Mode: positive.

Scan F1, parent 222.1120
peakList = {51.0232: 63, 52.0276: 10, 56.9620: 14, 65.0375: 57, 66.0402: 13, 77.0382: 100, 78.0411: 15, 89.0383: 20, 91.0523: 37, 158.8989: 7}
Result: Ion formula C12H16NO3+; adduct and structure open. Estimated probability 1.00. It comes off at 17 s.
Peak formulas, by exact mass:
- 51.0232 = C4H3+ (loss of C8H13NO3)
- 65.0375 = C5H5+ (loss of C7H11NO3)
- 77.0382 = C6H5+ (loss of C6H11NO3)
- 89.0383 = C7H5+ (loss of C5H11NO3)
- 91.0523 = C7H7+ (loss of C5H9NO3)

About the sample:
Species: Antarctic bacteria
Acquired on: Agilent QTOF
Study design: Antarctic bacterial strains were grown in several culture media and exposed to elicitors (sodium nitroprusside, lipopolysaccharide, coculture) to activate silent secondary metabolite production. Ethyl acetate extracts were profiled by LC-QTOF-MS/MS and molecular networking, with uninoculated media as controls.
Sample: medium: IMA
Data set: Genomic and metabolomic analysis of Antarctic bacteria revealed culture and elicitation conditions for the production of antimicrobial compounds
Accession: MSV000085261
